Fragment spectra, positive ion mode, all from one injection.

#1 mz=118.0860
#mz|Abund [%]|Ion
55.0551|33|C4H7+ (loss of CH5NO2)
56.0503|30|C3H6N+ (loss of C2H6O2)
56.9431|5|
59.0500|9|C3H7O+ (loss of C2H5NO)
72.9379|5|
83.0498|18|C5H7O+ (loss of H2O + NH3)
90.9482|6|
100.0762|31|C5H10NO+ (loss of H2O)
101.0601|100|C5H9O2+ (loss of NH3)
118.0866|17|C5H12NO2+ (precursor)
Call: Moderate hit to 5-aminopentanoate, NCCCCC(=O)O; C5H11NO2 as [M+H]+. The formula is firmer than the structure. The spectrum does not separate it from 3-Amino-2,2-dimethylpropanoic acid (CC(C)(CN)C(=O)O). tR 1 s.

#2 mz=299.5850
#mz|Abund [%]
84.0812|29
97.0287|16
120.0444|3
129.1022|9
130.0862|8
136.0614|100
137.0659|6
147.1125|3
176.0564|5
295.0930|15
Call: Not annotated. tR 451 s.

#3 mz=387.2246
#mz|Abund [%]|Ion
70.0659|69|C4H8N+
72.0816|15|C4H10N+
74.0608|10|C3H8NO+
84.0814|21|C5H10N+
86.0971|25|C5H12N+
116.0710|33|C5H10NO2+
143.1181|25|C7H15N2O+
171.1131|19|C8H15N2O2+
199.1081|10|C9H15N2O3+ (loss of C8H16N2O3)
217.1186|100|C9H17N2O4+ (loss of C8H14N2O2)
Call: Likely formula C17H30N4O6 ([M+H]+, ion C17H31N4O6+). Class: Polypeptides. (p = 0.97). tR 489 s.
Candidates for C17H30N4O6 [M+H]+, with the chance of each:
  CCC(C)C(NC(=O)CN)C(=O)N1CCCC1C(=O)NC(C(=O)O)C(C)O (in silico) (0.07)
  CC(C)CC(NC(=O)CN)C(=O)N1CCCC1C(=O)NC(C(=O)O)C(C)O (in silico) (0.03)
  none of these (0.90)

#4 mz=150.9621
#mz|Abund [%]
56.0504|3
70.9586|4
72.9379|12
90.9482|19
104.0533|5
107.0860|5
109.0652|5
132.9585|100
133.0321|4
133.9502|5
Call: No annotation. tR 105 s.

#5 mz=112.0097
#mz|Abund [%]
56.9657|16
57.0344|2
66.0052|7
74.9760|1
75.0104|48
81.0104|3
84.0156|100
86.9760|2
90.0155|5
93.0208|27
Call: Not annotated. tR 11 s.

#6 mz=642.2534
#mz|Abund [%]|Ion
70.0659|47|C4H8N+
110.0716|41|C5H8N3+
116.0710|6|C5H10NO2+
138.0662|4|
156.0769|96|C6H10N3O2+
166.0614|7|C7H8N3O2+
207.1244|10|
235.1189|100|
247.1080|5|C13H15N2O3+
253.1296|66|
Call: Composition C29H36N7O10+; not identified further. (p = 0.98). tR 495 s.

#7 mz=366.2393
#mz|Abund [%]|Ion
70.0659|5|C4H8N+
72.0816|5|C4H10N+
84.0814|4|C5H10N+
86.0971|4|C5H12N+
100.0762|86|C5H10NO+
171.1494|3|
250.1441|13|C14H20NO3+ (loss of C5H12N2O)
267.1708|4|C14H23N2O3+ (loss of C5H9NO)
349.2126|7|C19H29N2O4+ (loss of NH3)
366.2387|100|C19H32N3O4+ (precursor)
Call: Likely formula C19H31N3O4 ([M+H]+, ion C19H32N3O4+). (p = 0.91). tR 485 s.
Candidates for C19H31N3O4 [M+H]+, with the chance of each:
  COc1cc(CCC(=O)NCCCCNCCCNC(C)=O)ccc1O (in silico) (0.19)
  none of these (0.81)

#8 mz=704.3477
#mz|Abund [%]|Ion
70.0659|28|C4H8N+
74.0608|34|C3H8NO+
84.0450|20|C4H6NO+
126.0553|85|C6H8NO2+
173.0924|100|C7H13N2O3+
200.1398|34|C9H18N3O2+
204.0870|47|C8H14NO5+
228.1346|76|C10H18N3O3+
274.1401|41|C11H20N3O5+
329.1825|42|
Call: Likely formula C29H49N7O13 ([M+H]+, ion C29H50N7O13+). Class: Carboxylic acids and derivatives. (p = 0.92). tR 462 s.

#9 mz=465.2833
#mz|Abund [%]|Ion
110.0717|46|C5H8N3+
116.0710|29|C5H10NO2+
136.0620|29|C5H6N5+
148.0606|38|C5H10NO4+
209.1400|58|
223.1555|34|
237.1348|65|C11H17N4O2+
251.1505|29|C12H19N4O2+
332.2084|100|C17H26N5O2+ (loss of C5H11NO3)
350.2189|29|C17H28N5O3+ (loss of C5H9NO2)
Call: Likely formula C22H36N6O5 ([M+H]+, ion C22H37N6O5+). Class: Polypeptides. (p = 0.96). tR 460 s.

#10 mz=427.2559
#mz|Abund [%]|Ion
70.0659|100|C4H8N+
84.0815|14|C5H10N+
86.0971|15|C5H12N+
116.0711|19|C5H10NO2+
126.0554|15|C6H8NO2+
138.0553|17|C7H8NO2+
211.1446|42|C11H19N2O2+
217.1186|14|C9H17N2O4+
314.1717|27|C14H24N3O5+ (loss of C6H11NO)
427.2577|23|C20H35N4O6+ (precursor)
Call: Likely formula C20H34N4O6 ([M+H]+, ion C20H35N4O6+). Class: Polypeptides. (p = 0.91). tR 467 s.
Candidates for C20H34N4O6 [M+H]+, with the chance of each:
  CC(C)CC(N)C(=O)N1CCCC1C(=O)N1CCCC1C(=O)NC(C(=O)O)C(C)O (in silico) (0.05)
  CCC(C)C(N)C(=O)N1CCCC1C(=O)N1CCCC1C(=O)NC(C(=O)O)C(C)O (in silico) (0.05)
  none of these (0.90)

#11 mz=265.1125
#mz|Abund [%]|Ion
57.0344|6|C3H5O+
69.0343|5|C4H5O+ (loss of C8H12N4S)
70.0660|5|C4H8N+ (loss of C8H9N3OS)
73.0292|17|
85.0291|9|
97.0290|17|
115.0394|17|
122.0717|100|C6H8N3+ (loss of C6H9NOS)
133.0499|16|
144.0481|25|C6H10NOS+ (loss of C6H7N3)
Call: Composition C12H17N4OS+; not identified further. (p = 0.97). tR 404 s.

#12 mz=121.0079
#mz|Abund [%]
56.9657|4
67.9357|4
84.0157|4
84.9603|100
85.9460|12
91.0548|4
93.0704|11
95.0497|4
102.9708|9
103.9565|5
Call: Unassigned. tR 102 s.

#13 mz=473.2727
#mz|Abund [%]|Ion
70.0659|39|C4H8N+
72.0815|65|C4H10N+
86.0971|37|C5H12N+
132.1022|30|C6H14NO2+
172.0719|29|C6H10N3O3+
186.0878|22|C7H12N3O3+
203.1395|20|C9H19N2O3+
215.1143|64|C8H15N4O3+
243.1091|100|C9H15N4O4+
314.1828|28|C13H24N5O4+ (loss of C7H13NO3)
Call: Likely formula C20H36N6O7 ([M+H]+, ion C20H37N6O7+). (p = 0.96). tR 489 s.

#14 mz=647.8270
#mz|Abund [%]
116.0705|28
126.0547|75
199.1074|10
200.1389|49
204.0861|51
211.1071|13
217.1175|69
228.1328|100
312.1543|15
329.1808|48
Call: Unknown. tR 479 s.

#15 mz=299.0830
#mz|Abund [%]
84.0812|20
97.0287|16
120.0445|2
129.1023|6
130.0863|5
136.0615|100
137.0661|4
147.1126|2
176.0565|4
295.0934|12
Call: No annotation. tR 450 s.

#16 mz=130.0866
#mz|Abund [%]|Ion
70.0741|9|
71.0500|18|C4H7O+ (loss of C2H5NO)
71.9301|8|
84.0451|100|C4H6NO+ (loss of C2H6O)
84.0815|47|C5H10N+ (loss of CH2O2)
85.0655|9|C5H9O+ (loss of CH3NO)
89.9405|15|
107.9510|11|
113.0602|9|C6H9O2+ (loss of NH3)
130.0866|23|C6H12NO2+ (precursor)
Call: Composition C6H12NO2+; not identified further. (p = 0.99). tR 193 s.

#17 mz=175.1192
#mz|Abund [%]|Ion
60.0566|41|
70.0660|39|C4H8N+ (loss of C2H7N3O2)
111.0446|5|
116.0710|43|C5H10NO2+ (loss of CH5N3)
126.9558|6|
128.0710|12|
129.0745|32|
130.0979|15|C5H12N3O+ (loss of CH3NO)
158.0927|17|C6H12N3O2+ (loss of NH3)
175.1196|100|C6H15N4O2+ (precursor)
Call: Likely formula C6H14N4O2 ([M+H]+, ion C6H15N4O2+). (p = 0.98). tR 83 s.
Candidates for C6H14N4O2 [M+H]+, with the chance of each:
  Arginine, NC(N)=NCCCC(N)C(=O)O (0.49)
  none of these (0.51)

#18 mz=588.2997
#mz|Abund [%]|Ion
70.0659|8|C4H8N+
86.0971|100|C5H12N+
133.0611|13|C4H9N2O3+
171.1131|14|C8H15N2O2+
201.1238|10|C9H17N2O3+
228.1346|8|C10H18N3O3+
230.0775|17|C8H12N3O5+
315.1669|23|
343.1618|42|
428.2513|9|
Call: Likely formula C24H41N7O10 ([M+H]+, ion C24H42N7O10+). (p = 0.95). tR 480 s.

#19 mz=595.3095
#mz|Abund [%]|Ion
70.0659|91|C4H8N+
116.0710|28|C5H10NO2+
157.0973|94|C7H13N2O2+
185.0924|72|C8H13N2O3+
195.1131|25|C10H15N2O2+
199.1080|55|C9H15N2O3+
282.1452|30|C13H20N3O4+
296.1608|38|C14H22N3O4+
314.1715|33|C14H24N3O5+
411.2244|100|C19H31N4O6+ (loss of C8H12N2O3)
Call: Likely formula C27H42N6O9 ([M+H]+, ion C27H43N6O9+). (p = 0.99). tR 467 s.
Candidates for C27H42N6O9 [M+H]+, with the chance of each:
  CC(O)C(NC(=O)C1CCCN1C(=O)C1CCCN1C(=O)C1CCCN1C(=O)C(N)CO)C(=O)N1CCCC1C(=O)O (in silico) (0.22)
  none of these (0.78)

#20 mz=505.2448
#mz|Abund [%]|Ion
70.0659|36|C4H8N+
84.0814|40|C5H10N+
86.0971|100|C5H12N+
104.0533|66|C4H10NS+
187.1443|43|C9H19N2O2+
221.0956|25|
227.1144|74|
285.1559|22|C12H21N4O4+
303.1126|43|C11H19N4O4S+
340.1983|55|C15H26N5O4+ (loss of C5H11NO3S)
Call: Likely formula C20H36N6O7S ([M+H]+, ion C20H37N6O7S+). (p = 0.96). tR 482 s.

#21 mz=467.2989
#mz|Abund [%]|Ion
70.0660|18|C4H8N+
72.0816|15|C4H10N+
110.0718|77|C5H8N3+
112.0511|19|C4H6N3O+
138.0663|16|C6H8N3O+
209.1402|100|
223.1557|79|
237.1349|78|C11H17N4O2+
251.1507|50|C12H19N4O2+
332.2087|47|C17H26N5O2+ (loss of C5H13NO3)
Call: Likely formula C22H38N6O5 ([M+H]+, ion C22H39N6O5+). (p = 0.96). tR 473 s.

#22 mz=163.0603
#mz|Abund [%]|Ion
55.0552|18|C4H7+ (loss of C2H4O5)
57.0708|36|C4H9+ (loss of C2H2O5)
61.0293|19|C2H5O2+ (loss of C4H6O3)
69.0343|22|C4H5O+ (loss of C2H6O4)
73.0656|19|C4H9O+ (loss of C2H2O4)
85.0290|100|C4H5O2+ (loss of C2H6O3)
89.0603|56|C4H9O2+ (loss of C2H2O3)
97.0289|24|C5H5O2+ (loss of CH6O3)
133.9664|21|
151.9768|24|
Call: Composition C6H11O5+; not identified further. (p = 1.00). tR 12 s.

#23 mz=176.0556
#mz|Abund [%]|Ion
70.0659|48|C4H8N+ (loss of C2H2O5)
74.0244|100|C2H4NO2+ (loss of C4H6O3)
84.0451|52|C4H6NO+ (loss of C2H4O4)
116.0710|41|
128.9510|39|
131.0018|40|
148.0607|45|C5H10NO4+ (loss of CO)
149.0125|43|
159.0767|45|
176.0560|53|C6H10NO5+ (precursor)
Call: Composition C6H10NO5+; not identified further. Class: Carboxylic acids and derivatives. (p = 0.99). tR 24 s.

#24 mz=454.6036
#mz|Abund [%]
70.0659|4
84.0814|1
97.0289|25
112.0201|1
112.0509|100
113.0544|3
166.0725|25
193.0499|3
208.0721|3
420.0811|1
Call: Unknown. tR 403 s.

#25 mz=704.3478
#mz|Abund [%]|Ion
74.0608|21|C3H8NO+
84.0451|15|C4H6NO+
86.0971|21|C5H12N+
116.0710|24|C5H10NO2+
126.0552|61|C6H8NO2+
172.0719|16|C6H10N3O3+
204.0871|29|C8H14NO5+
255.1090|100|
273.1199|33|
368.1935|17|
Call: Likely formula C29H49N7O13 ([M+H]+, ion C29H50N7O13+). (p = 0.94). tR 495 s.

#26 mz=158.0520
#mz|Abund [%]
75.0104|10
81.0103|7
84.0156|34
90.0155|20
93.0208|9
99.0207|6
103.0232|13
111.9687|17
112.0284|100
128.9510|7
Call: Unknown. tR 55 s.

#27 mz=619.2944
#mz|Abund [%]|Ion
72.0815|44|C4H10N+
129.1025|53|C6H13N2O+
157.0974|48|C7H13N2O2+
183.1495|16|C10H19N2O+
201.1238|14|C9H17N2O3+
217.0823|19|C8H13N2O5+
245.0770|100|C9H13N2O6+
272.1245|53|C11H18N3O5+
344.1457|13|C14H22N3O7+
401.1673|17|
Call: Likely formula C25H42N6O12 ([M+H]+, ion C25H43N6O12+). (p = 0.95). tR 477 s.

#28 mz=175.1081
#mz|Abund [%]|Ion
60.0566|57|
70.0660|59|C4H8N+ (loss of C3H7NO3)
72.0816|76|C4H10N+ (loss of C3H5NO3)
116.0710|67|C5H10NO2+ (loss of C2H5NO)
118.0867|81|C5H12NO2+ (loss of C2H3NO)
126.9558|12|
129.0746|38|
129.1026|100|C6H13N2O+ (loss of CH2O2)
130.0978|23|
158.0927|29|
Call: Likely formula C7H14N2O3 ([M+H]+, ion C7H15N2O3+). Class: Carboxylic acids and derivatives. (p = 0.97). tR 86 s.
Candidates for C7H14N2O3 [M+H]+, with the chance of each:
  Gly-Val, CC(C)C(NC(=O)CN)C(=O)O (0.49)
  none of these (0.51)

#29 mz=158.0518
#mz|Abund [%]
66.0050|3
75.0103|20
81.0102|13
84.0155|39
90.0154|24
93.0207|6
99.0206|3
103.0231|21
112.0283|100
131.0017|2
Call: Not annotated. tR 6 s.

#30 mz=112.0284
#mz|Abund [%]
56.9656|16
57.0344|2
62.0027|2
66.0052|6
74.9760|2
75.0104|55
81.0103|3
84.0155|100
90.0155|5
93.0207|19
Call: Unknown. tR 5 s.

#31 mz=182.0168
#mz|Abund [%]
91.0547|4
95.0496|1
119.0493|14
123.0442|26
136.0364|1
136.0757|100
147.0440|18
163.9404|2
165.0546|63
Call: Not annotated. tR 194 s.

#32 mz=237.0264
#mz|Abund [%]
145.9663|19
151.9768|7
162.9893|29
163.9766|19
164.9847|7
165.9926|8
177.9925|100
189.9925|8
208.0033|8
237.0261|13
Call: Unassigned. tR 10 s.

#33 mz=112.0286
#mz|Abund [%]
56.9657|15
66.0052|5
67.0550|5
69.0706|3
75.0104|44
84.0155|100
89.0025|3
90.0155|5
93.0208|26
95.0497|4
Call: Not annotated. tR 53 s.

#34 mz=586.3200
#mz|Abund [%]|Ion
70.0659|100|C4H8N+
72.0816|25|C4H10N+
155.0818|32|C7H11N2O2+
212.1035|45|C9H14N3O3+
269.1247|19|
295.1407|25|
313.1512|27|
352.1619|18|
412.2198|27|C18H30N5O6+ (loss of C7H14N2O3)
430.2305|41|C18H32N5O7+ (loss of C7H12N2O2)
Call: Likely formula C25H43N7O9 ([M+H]+, ion C25H44N7O9+). (p = 0.98). tR 493 s.

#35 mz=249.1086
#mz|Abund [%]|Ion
74.0608|49|C3H8NO+ (loss of C6H9NO5)
84.0450|31|C4H6NO+ (loss of C5H11NO5)
93.0704|14|
102.0555|43|C4H8NO2+ (loss of C5H9NO4)
120.0659|100|C4H10NO3+ (loss of C5H7NO3)
130.0501|21|C5H8NO3+ (loss of C4H9NO3)
137.0600|24|
161.0963|34|
186.0765|12|C8H12NO4+ (loss of CH5NO2)
231.0980|13|C9H15N2O5+ (loss of H2O)
Call: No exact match. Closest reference: gamma-Glu-Thr-Gly, CC(O)C(NC(=O)CCC(N)C(=O)O)C(=O)NCC(=O)O ([M+H]+ 306.1296), shifted by -57.0215 (-C2H3NO). Likely C9H16N2O6, observed as [M+H]+. The formula is firmer than the structure. tR 49 s.

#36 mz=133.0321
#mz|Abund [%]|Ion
61.0115|47|C2H5S+ (loss of C3H4O2)
72.9379|10|
73.0656|35|C4H9O+ (loss of COS)
74.0244|57|
85.0291|13|C4H5O2+ (loss of CH4S)
87.0269|100|C4H7S+ (loss of CH2O2)
87.0559|20|
88.0399|25|
105.0704|33|
133.0321|62|C5H9O2S+ (precursor)
Call: Composition C5H9O2S+; not identified further. This ion alone may not settle the call. (p = 0.96). tR 71 s.

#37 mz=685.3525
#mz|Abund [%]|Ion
70.0659|70|C4H8N+
72.0816|46|C4H10N+
87.0559|57|C3H7N2O+
127.0869|35|C6H11N2O+
155.0817|46|C7H11N2O2+
201.1238|52|C9H17N2O3+
212.1034|60|C9H14N3O3+
229.1184|34|C10H17N2O4+
301.1512|100|
358.1727|46|
Call: Likely formula C29H48N8O11 ([M+H]+, ion C29H49N8O11+). (p = 0.95). tR 492 s.

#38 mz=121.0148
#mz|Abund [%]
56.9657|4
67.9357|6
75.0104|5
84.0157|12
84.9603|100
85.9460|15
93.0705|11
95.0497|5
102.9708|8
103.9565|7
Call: Unknown. tR 40 s.

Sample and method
Sample origin: Mus musculus
Instrument: Q-Exactive
Study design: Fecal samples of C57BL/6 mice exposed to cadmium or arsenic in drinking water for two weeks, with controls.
Method: nanoLC Q-Exactive positive DDA
Strain: C57BL/6
Medium: drinking water
Material: feces
Time: 2 weeks exposure
Study: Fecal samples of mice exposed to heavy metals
